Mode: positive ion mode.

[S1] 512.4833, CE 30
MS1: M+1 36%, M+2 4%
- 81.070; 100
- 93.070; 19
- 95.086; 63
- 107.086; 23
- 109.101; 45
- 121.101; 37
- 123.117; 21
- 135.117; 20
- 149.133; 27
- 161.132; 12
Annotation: Ion formula C35H62NO+; adduct and structure open. (p = 0.97). Retention 5.5 min.
Annotated peaks: 161.132 = C12H17+ | 149.133 = C11H17+ | 109.101 = C8H13+ | 107.086 = C8H11+ | 95.086 = C7H11+ | 93.070 = C7H9+ | 81.070 = C6H9+

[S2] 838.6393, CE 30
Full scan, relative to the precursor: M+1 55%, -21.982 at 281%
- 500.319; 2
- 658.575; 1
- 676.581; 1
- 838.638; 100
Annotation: Ion C46H89NNaO10+, likely [M+Na]+ of C46H89NO10; structure open. (p = 0.91). Retention 6.1 min.
Annotated peaks: 838.638 = precursor | 658.575 = C40H77NNaO4+ | 500.319 = C24H47NNaO8+

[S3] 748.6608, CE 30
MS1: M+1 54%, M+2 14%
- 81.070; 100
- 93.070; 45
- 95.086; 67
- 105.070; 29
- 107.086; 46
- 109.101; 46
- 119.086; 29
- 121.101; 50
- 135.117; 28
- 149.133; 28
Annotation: Ion formula probably C50H86NO3+. (p = 0.58). Retention 6.2 min.
Annotated peaks: 149.133 = C11H17+ | 119.086 = C9H11+ | 109.101 = C8H13+ | 107.086 = C8H11+ | 105.070 = C8H9+ | 95.086 = C7H11+ | 93.070 = C7H9+ | 81.070 = C6H9+

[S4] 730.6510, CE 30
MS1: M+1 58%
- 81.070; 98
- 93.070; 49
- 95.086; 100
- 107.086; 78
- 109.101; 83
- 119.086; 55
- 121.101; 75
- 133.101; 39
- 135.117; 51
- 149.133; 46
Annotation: Ion C50H84NO2+, likely [M+NH4]+ of C50H80O2; structure open. Likely class: Prenol lipids. (p = 0.92). Retention 6.6 min.
Annotated peaks: 149.133 = C11H17+ | 133.101 = C10H13+ | 119.086 = C9H11+ | 109.101 = C8H13+ | 107.086 = C8H11+ | 95.086 = C7H11+ | 93.070 = C7H9+ | 81.070 = C6H9+

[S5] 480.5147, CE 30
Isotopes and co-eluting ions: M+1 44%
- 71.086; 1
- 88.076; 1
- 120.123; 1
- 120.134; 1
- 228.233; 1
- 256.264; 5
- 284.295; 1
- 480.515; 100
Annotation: Ion C32H66NO+, likely [M+H]+ of C32H65NO; structure open. (p = 0.95). Retention 6.7 min.
Possible structures for C32H65NO [M+H]+ (probability): N-hexadecylhexadecanamide, CCCCCCCCCCCCCCCCNC(=O)CCCCCCCCCCCCCCC, p=0.43 | N-octadecyltetradecanamide, CCCCCCCCCCCCCCCCCCNC(=O)CCCCCCCCCCCCC, p=0.18 | not listed, p=0.39
Annotated peaks: 480.515 = precursor | 284.295 = C18H38NO+ | 256.264 = C16H34NO+ | 228.233 = C14H30NO+ | 88.076 = C4H10NO+ | 71.086 = C5H11+

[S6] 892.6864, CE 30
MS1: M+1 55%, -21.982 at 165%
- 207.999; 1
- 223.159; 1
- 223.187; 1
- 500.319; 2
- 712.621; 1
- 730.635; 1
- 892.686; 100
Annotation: Ion C50H95NNaO10+, likely [M+Na]+ of C50H95NO10; structure open. (p = 0.96). Retention 6.7 min.
Annotated peaks: 892.686 = precursor | 712.621 = C44H83NNaO4+ | 500.319 = C24H47NNaO8+

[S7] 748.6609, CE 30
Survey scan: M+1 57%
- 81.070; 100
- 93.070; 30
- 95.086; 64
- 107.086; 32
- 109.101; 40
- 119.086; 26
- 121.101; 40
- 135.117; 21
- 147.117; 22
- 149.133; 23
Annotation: Ion formula probably C50H86NO3+. (p = 0.58). Retention 6.8 min.
Annotated peaks: 149.133 = C11H17+ | 147.117 = C11H15+ | 119.086 = C9H11+ | 109.101 = C8H13+ | 107.086 = C8H11+ | 95.086 = C7H11+ | 93.070 = C7H9+ | 81.070 = C6H9+

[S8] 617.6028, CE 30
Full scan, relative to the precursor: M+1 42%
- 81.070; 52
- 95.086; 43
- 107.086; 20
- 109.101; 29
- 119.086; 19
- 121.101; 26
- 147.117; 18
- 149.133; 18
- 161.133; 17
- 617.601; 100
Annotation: Formula only (level 4): ion C45H77+; adduct uncertain. Retention 6.9 min.
Annotated peaks: 617.601 = precursor | 161.133 = C12H17+ | 149.133 = C11H17+ | 147.117 = C11H15+ | 119.086 = C9H11+ | 109.101 = C8H13+ | 107.086 = C8H11+ | 95.086 = C7H11+ | 81.070 = C6H9+

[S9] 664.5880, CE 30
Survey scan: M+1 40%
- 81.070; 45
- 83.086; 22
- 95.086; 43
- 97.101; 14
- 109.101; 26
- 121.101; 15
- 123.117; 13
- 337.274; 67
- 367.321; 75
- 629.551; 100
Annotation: Fragments are those of a diacylglycerol. Mass fits DG 18:2_20:1, C41H74O5, as [M+NH4]+. Retention 7.0 min.
Annotated peaks: 629.551 = C41H73O4+ | 367.321 = C23H43O3+ | 337.274 = C21H37O3+ | 109.101 = C8H13+ | 97.101 = C7H13+ | 95.086 = C7H11+ | 83.086 = C6H11+ | 81.070 = C6H9+

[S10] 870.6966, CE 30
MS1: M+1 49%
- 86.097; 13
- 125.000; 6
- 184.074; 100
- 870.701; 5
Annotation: phosphatidylcholine; PC 42:2; C50H96NO8P; [M+H]+. Retention 7.5 min.
Annotated peaks: 870.701 = precursor | 184.074 = C5H15NO4P+ | 125.000 = C2H6O4P+ | 86.097 = C5H12N+

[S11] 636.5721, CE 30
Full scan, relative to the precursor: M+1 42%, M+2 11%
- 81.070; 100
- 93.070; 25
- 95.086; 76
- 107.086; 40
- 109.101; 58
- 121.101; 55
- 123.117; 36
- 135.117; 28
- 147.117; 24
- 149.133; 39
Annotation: Ion C43H74NO2+, likely [M+NH4]+ of C43H70O2; structure open. (p = 0.76). Retention 8.0 min.
Annotated peaks: 149.133 = C11H17+ | 147.117 = C11H15+ | 109.101 = C8H13+ | 107.086 = C8H11+ | 95.086 = C7H11+ | 93.070 = C7H9+ | 81.070 = C6H9+

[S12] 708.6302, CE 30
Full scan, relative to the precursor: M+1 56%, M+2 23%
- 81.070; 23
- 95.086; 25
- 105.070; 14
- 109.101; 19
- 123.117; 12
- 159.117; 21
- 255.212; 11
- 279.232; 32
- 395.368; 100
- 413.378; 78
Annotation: Ion C47H82NO3+, likely [M+NH4]+ of C47H78O3; structure open. (p = 0.95). Retention 8.2 min.
Annotated peaks: 413.378 = C29H49O+ | 395.368 = C29H47+ | 279.232 = C18H31O2+ | 159.117 = C12H15+ | 109.101 = C8H13+ | 105.070 = C8H9+ | 95.086 = C7H11+ | 81.070 = C6H9+

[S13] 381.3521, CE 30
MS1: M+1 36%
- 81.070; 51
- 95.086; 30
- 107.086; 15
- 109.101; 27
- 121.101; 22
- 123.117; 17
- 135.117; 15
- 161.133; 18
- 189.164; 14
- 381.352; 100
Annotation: Ion formula C28H45+; adduct and structure open. (p = 0.98). Retention 8.3 min.
Annotated peaks: 381.352 = precursor | 189.164 = C14H21+ | 161.133 = C12H17+ | 109.101 = C8H13+ | 107.086 = C8H11+ | 95.086 = C7H11+ | 81.070 = C6H9+

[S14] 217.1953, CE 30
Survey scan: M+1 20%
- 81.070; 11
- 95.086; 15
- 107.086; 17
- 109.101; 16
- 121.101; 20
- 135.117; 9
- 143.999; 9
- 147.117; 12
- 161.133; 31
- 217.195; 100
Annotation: Ion formula C16H25+; adduct and structure open. (p = 1.00). Retention 8.3 min.
Annotated peaks: 217.195 = precursor | 161.133 = C12H17+ | 147.117 = C11H15+ | 109.101 = C8H13+ | 107.086 = C8H11+ | 95.086 = C7H11+ | 81.070 = C6H9+

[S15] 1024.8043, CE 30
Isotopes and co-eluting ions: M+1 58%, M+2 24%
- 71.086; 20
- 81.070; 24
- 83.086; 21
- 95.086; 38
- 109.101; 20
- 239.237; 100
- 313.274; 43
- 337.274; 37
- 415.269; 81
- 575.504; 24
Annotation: Ion formula C59H110NO12+; adduct and structure open. (p = 0.91). Retention 8.4 min.
Annotated peaks: 575.504 = C37H67O4+ | 415.269 = C22H39O7+ | 337.274 = C21H37O3+ | 313.274 = C19H37O3+ | 239.237 = C16H31O+ | 109.101 = C8H13+ | 95.086 = C7H11+ | 83.086 = C6H11+ | 81.070 = C6H9+ | 71.086 = C5H11+

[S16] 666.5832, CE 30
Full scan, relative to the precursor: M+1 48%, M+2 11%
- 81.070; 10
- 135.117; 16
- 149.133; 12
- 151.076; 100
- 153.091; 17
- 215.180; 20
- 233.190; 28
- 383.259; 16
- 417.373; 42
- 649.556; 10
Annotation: Ion C44H76NO3+, likely [M+NH4]+ of C44H72O3; structure open. (p = 0.84). Retention 8.6 min.
Possible structures for C44H72O3 [M+NH4]+ (probability): CCC=CCC=CCC=CCCCCCC(=O)Oc1cc2c(c(C)c1C)OC(C)(CCCC(C)CCCC(C)CCCC(C)C)CC2 (in silico), p=0.17 | not listed, p=0.83
Annotated peaks: 649.556 = C44H73O3+ | 417.373 = C28H49O2+ | 383.259 = C25H35O3+ | 233.190 = C16H25O+ | 215.180 = C16H23+ | 153.091 = C9H13O2+ | 151.076 = C9H11O2+ | 149.133 = C11H17+ | 81.070 = C6H9+

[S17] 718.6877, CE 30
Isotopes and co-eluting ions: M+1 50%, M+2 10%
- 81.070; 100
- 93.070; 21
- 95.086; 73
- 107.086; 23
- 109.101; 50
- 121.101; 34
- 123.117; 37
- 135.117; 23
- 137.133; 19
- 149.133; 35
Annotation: Formula C50H84O ([M+NH4]+), rings plus double bonds: 9. No structure assigned. Retention 8.6 min.
Annotated peaks: 149.133 = C11H17+ | 137.133 = C10H17+ | 109.101 = C8H13+ | 107.086 = C8H11+ | 95.086 = C7H11+ | 93.070 = C7H9+ | 81.070 = C6H9+

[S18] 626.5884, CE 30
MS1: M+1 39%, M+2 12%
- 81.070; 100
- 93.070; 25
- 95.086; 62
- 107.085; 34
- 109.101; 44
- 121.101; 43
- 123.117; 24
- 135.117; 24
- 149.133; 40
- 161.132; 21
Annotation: Ion C42H76NO2+, likely [M+NH4]+ of C42H72O2; structure open. (p = 0.97). Retention 8.6 min.
Possible structures for C42H72O2 [M+NH4]+ (probability): CCCCCCCCCCCC(=O)OC1CCC2(C)C3CCC4(C)C(=CCC5(C)CCC(C)(C)CC54)C3(C)CCC2C1(C)C, p=0.08 | C=C1CCC(OC(=O)CCCCCCCCCCC)C(C)(C)C1CCC(C)=CCCC=C(C)CCC=C(C)CCC=C(C)C, p=0.03 | not listed, p=0.89
Annotated peaks: 161.132 = C12H17+ | 149.133 = C11H17+ | 109.101 = C8H13+ | 107.085 = C8H11+ | 95.086 = C7H11+ | 93.070 = C7H9+ | 81.070 = C6H9+

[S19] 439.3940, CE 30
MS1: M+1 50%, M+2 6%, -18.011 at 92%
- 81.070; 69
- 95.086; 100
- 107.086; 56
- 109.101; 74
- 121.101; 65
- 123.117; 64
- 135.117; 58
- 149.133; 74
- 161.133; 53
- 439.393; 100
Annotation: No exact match. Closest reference: Protopanaxadiol, CC(C)=CCCC(C)(O)C1CCC2(C)C1C(O)CC1C3(C)CCC(O)C(C)(C)C3CCC12C ([M+H-2H2O]+ 425.3778), shifted by +14.0157 (+CH2). (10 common, 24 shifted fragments) Ion formula C31H51O+. Reads as one more CH2 (methylated form or homolog). The link is tentative. Retention 8.7 min.
Annotated peaks: 439.393 = precursor | 161.133 = C12H17+ | 149.133 = C11H17+ | 109.101 = C8H13+ | 107.086 = C8H11+ | 95.086 = C7H11+ | 81.070 = C6H9+

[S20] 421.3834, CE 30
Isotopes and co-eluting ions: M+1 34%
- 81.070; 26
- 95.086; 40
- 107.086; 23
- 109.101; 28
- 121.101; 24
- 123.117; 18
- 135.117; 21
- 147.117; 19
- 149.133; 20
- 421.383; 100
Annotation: Ion formula C31H49+; adduct and structure open. (p = 0.91). Retention 8.7 min.
Annotated peaks: 421.383 = precursor | 149.133 = C11H17+ | 147.117 = C11H15+ | 109.101 = C8H13+ | 107.086 = C8H11+ | 95.086 = C7H11+ | 81.070 = C6H9+

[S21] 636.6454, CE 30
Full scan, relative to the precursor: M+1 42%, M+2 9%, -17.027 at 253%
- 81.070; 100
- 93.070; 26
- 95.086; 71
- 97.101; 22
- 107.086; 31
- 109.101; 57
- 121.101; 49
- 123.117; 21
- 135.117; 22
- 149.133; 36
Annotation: Ion formula probably C45H82N+. Another ion of the same compound would help confirm this. (p = 0.75). Retention 8.8 min.
Annotated peaks: 149.133 = C11H17+ | 109.101 = C8H13+ | 107.086 = C8H11+ | 97.101 = C7H13+ | 95.086 = C7H11+ | 93.070 = C7H9+ | 81.070 = C6H9+

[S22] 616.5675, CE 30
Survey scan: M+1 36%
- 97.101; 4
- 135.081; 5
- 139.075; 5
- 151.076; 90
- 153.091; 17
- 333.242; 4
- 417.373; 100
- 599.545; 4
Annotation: Ion formula C40H74NO3+; adduct and structure open. (p = 1.00). Retention 8.9 min.
Annotated peaks: 417.373 = C28H49O2+ | 333.242 = C21H33O3+ | 153.091 = C9H13O2+ | 151.076 = C9H11O2+ | 139.075 = C8H11O2+ | 135.081 = C9H11O+ | 97.101 = C7H13+

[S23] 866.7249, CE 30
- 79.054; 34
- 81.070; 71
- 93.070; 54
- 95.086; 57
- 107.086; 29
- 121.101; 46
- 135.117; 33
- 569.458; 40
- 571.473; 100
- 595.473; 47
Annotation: triacylglycerol; TG 52:7; C55H92O6; [M+NH4]+. Retention 8.9 min.
Annotated peaks: 595.473 = C39H63O4+ | 571.473 = C37H63O4+ | 569.458 = C37H61O4+ | 107.086 = C8H11+ | 95.086 = C7H11+ | 93.070 = C7H9+ | 81.070 = C6H9+ | 79.054 = C6H7+

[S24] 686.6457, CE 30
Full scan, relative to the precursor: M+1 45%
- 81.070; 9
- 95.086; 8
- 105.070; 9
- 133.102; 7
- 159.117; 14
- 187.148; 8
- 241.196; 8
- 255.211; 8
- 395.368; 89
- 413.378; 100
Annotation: Ion C45H84NO3+, likely [M+NH4]+ of C45H80O3; structure open. Likely class: Steroids and steroid derivatives. (p = 0.98). Retention 9.1 min.
Annotated peaks: 413.378 = C29H49O+ | 255.211 = C19H27+ | 241.196 = C18H25+ | 187.148 = C14H19+ | 159.117 = C12H15+ | 133.102 = C10H13+ | 105.070 = C8H9+ | 95.086 = C7H11+ | 81.070 = C6H9+

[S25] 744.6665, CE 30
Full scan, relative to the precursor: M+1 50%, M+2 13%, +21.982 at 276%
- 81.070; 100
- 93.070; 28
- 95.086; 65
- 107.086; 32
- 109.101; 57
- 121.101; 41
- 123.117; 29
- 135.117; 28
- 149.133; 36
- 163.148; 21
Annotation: Ion formula probably C51H86NO2+. (p = 0.70). Retention 9.2 min.
Annotated peaks: 163.148 = C12H19+ | 149.133 = C11H17+ | 109.101 = C8H13+ | 107.086 = C8H11+ | 95.086 = C7H11+ | 93.070 = C7H9+ | 81.070 = C6H9+

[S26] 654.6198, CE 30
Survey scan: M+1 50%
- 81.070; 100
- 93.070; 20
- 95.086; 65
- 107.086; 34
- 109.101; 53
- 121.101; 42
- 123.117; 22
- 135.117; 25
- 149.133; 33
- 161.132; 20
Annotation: Ion C44H80NO2+, likely [M+NH4]+ of C44H76O2; structure open. Likely class: Prenol lipids. (p = 0.99). Retention 9.2 min.
Possible structures for C44H76O2 [M+NH4]+ (probability): CCCCCCCCCCCCCC(=O)OC1CCC2(C)C3CCC4(C)C(=CCC5(C)CCC(C)(C)CC54)C3(C)CCC2C1(C)C, p=0.13 | CCCCCCCCCCCCCC(=O)OC1CCC2(C)C3=C(CCC2C1(C)C)C1(C)CCC(C(C)CCC=C(C)C)C1(C)CC3, p=0.06 | CC(C)CCCC(C)CCCC(C)CCC(=O)OC1CCC2(C)C(CCC3(C)C2CCC2(C)C(C(C)C=CC4CC4C)CCC23)C1, p=0.05 | CCCCCCCCCCCCCC(=O)OCC(C)=CCCC(C)=CCCC(C)=CCCC=C(C)CCC=C(C)CCC=C(C)C, p=0.04 | C=C1CCC(OC(=O)CCCCCCCCCCCCC)C(C)(C)C1CCC(C)=CCCC=C(C)CCC=C(C)CCC=C(C)C, p=0.03 | not listed, p=0.69
Annotated peaks: 161.132 = C12H17+ | 149.133 = C11H17+ | 109.101 = C8H13+ | 107.086 = C8H11+ | 95.086 = C7H11+ | 93.070 = C7H9+ | 81.070 = C6H9+

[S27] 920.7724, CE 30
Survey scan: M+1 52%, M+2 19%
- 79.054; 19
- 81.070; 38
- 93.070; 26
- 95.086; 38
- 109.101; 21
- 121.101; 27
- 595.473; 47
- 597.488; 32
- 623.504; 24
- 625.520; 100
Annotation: [M+NH4]+ of TG 56:8, C59H98O6 (rule-based lipid annotation). Retention 9.4 min.
Annotated peaks: 625.520 = C41H69O4+ | 623.504 = C41H67O4+ | 597.488 = C39H65O4+ | 595.473 = C39H63O4+ | 109.101 = C8H13+ | 95.086 = C7H11+ | 93.070 = C7H9+ | 81.070 = C6H9+ | 79.054 = C6H7+

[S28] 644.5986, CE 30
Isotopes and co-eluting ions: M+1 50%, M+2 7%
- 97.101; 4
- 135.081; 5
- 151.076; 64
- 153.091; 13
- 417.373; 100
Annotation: Ion formula C42H78NO3+; adduct and structure open. (p = 1.00). Retention 9.5 min.
Annotated peaks: 417.373 = C28H49O2+ | 153.091 = C9H13O2+ | 151.076 = C9H11O2+ | 135.081 = C9H11O+ | 97.101 = C7H13+

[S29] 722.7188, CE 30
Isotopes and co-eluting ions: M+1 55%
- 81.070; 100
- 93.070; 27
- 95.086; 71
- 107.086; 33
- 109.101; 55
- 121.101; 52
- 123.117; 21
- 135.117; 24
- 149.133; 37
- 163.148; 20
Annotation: Formula C50H88O ([M+NH4]+), rings plus double bonds: 7. No structure assigned. Retention 9.5 min.
Annotated peaks: 163.148 = C12H19+ | 149.133 = C11H17+ | 109.101 = C8H13+ | 107.086 = C8H11+ | 95.086 = C7H11+ | 93.070 = C7H9+ | 81.070 = C6H9+

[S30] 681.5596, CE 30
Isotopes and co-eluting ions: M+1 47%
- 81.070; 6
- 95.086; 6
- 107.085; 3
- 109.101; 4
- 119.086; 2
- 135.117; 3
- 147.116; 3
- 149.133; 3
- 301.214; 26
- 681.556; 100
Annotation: Ion C46H74NaO2+, likely [M+Na]+ of C46H74O2; structure open. Likely class: Steroids and steroid derivatives. Another ion of the same compound would help confirm this. (p = 0.92). Retention 9.6 min.
Annotated peaks: 681.556 = precursor | 301.214 = C18H30NaO2+ | 149.133 = C11H17+ | 147.116 = C11H15+ | 119.086 = C9H11+ | 109.101 = C8H13+ | 107.085 = C8H11+ | 95.086 = C7H11+ | 81.070 = C6H9+

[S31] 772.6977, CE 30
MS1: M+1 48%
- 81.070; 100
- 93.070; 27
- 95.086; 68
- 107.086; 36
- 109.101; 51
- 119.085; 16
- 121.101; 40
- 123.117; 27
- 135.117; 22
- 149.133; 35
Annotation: Ion C53H90NO2+, likely [M+NH4]+ of C53H86O2; structure open. (p = 0.92). Retention 9.7 min.
Annotated peaks: 149.133 = C11H17+ | 119.085 = C9H11+ | 109.101 = C8H13+ | 107.086 = C8H11+ | 95.086 = C7H11+ | 93.070 = C7H9+ | 81.070 = C6H9+

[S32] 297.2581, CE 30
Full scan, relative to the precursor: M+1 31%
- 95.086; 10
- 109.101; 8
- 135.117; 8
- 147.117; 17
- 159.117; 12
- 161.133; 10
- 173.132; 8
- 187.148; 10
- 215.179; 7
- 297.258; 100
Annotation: Ion formula C22H33+; adduct and structure open. (p = 0.92). Retention 9.9 min.
Annotated peaks: 297.258 = precursor | 215.179 = C16H23+ | 187.148 = C14H19+ | 173.132 = C13H17+ | 161.133 = C12H17+ | 159.117 = C12H15+ | 147.117 = C11H15+ | 109.101 = C8H13+ | 95.086 = C7H11+

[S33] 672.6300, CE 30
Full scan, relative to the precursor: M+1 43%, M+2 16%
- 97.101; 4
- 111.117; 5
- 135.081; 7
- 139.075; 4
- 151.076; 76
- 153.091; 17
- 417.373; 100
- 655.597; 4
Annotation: Ion formula C44H82NO3+; adduct and structure open. (p = 1.00). Retention 10.0 min.
Annotated peaks: 417.373 = C28H49O2+ | 153.091 = C9H13O2+ | 151.076 = C9H11O2+ | 139.075 = C8H11O2+ | 135.081 = C9H11O+ | 111.117 = C8H15+ | 97.101 = C7H13+

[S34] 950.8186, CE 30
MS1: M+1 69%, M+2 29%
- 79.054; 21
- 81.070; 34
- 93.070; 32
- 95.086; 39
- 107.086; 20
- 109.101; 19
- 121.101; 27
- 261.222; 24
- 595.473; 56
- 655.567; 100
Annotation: Level 3: TG 58:7 | C61H104O6 | [M+NH4]+. Retention 10.2 min.
Annotated peaks: 655.567 = C43H75O4+ | 595.473 = C39H63O4+ | 261.222 = C18H29O+ | 109.101 = C8H13+ | 107.086 = C8H11+ | 95.086 = C7H11+ | 93.070 = C7H9+ | 81.070 = C6H9+ | 79.054 = C6H7+

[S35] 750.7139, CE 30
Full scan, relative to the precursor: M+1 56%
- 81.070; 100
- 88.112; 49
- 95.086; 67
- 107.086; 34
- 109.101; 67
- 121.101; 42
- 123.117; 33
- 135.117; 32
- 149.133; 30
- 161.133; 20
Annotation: Ion formula C51H92NO2+; adduct and structure open. (p = 0.92). Retention 10.4 min.
Annotated peaks: 161.133 = C12H17+ | 149.133 = C11H17+ | 109.101 = C8H13+ | 107.086 = C8H11+ | 95.086 = C7H11+ | 81.070 = C6H9+

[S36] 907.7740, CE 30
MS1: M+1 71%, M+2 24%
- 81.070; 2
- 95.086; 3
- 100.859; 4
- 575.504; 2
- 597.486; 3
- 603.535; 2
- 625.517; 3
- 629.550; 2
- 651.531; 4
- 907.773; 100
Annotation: Ion C57H104NaO6+, likely [M+Na]+ of C57H104O6; structure open. (p = 0.94). Retention 10.8 min.
Annotated peaks: 907.773 = precursor | 651.531 = C41H72NaO4+ | 625.517 = C39H70NaO4+ | 603.535 = C39H71O4+ | 597.486 = C37H66NaO4+ | 575.504 = C37H67O4+ | 95.086 = C7H11+ | 81.070 = C6H9+

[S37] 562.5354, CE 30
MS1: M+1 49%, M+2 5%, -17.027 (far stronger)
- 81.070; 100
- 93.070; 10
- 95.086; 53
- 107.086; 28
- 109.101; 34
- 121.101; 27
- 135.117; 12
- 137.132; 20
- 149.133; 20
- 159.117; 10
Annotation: Ion formula C40H68N+; adduct and structure open. (p = 0.96). Retention 11.1 min.
Annotated peaks: 159.117 = C12H15+ | 149.133 = C11H17+ | 137.132 = C10H17+ | 109.101 = C8H13+ | 107.086 = C8H11+ | 95.086 = C7H11+ | 93.070 = C7H9+ | 81.070 = C6H9+

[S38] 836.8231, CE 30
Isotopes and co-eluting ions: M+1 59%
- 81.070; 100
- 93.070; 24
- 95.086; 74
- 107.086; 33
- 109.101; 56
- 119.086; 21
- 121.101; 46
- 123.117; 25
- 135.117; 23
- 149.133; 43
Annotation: Ion C57H106NO2+, likely [M+NH4]+ of C57H102O2; structure open. (p = 0.93). Retention 11.7 min.
Annotated peaks: 149.133 = C11H17+ | 119.086 = C9H11+ | 109.101 = C8H13+ | 107.086 = C8H11+ | 95.086 = C7H11+ | 93.070 = C7H9+ | 81.070 = C6H9+

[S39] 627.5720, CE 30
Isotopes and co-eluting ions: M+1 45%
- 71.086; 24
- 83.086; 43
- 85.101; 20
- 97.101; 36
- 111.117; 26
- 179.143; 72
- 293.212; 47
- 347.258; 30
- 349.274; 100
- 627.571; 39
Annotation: Ion formula probably C42H75O3+. (p = 0.61). Retention 12.3 min.
Annotated peaks: 627.571 = precursor | 349.274 = C22H37O3+ | 347.258 = C22H35O3+ | 293.212 = C18H29O3+ | 179.143 = C12H19O+ | 111.117 = C8H15+ | 97.101 = C7H13+ | 85.101 = C6H13+ | 83.086 = C6H11+ | 71.086 = C5H11+

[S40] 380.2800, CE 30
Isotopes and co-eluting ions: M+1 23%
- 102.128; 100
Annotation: Ion formula C22H38NO4+; adduct and structure open. (p = 0.93). Retention 12.4 min.
Annotated peaks: 102.128 = C6H16N+

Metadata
Organism or sample type: Arabidopsis thaliana
Acquired on: Thermo Q Exactive HF hybrid Orbitrap
Material: plant tissue
Method: lipidomics, CSH C18, positive mode
Study: Arabidopsis Nit1 knockout metabolomics
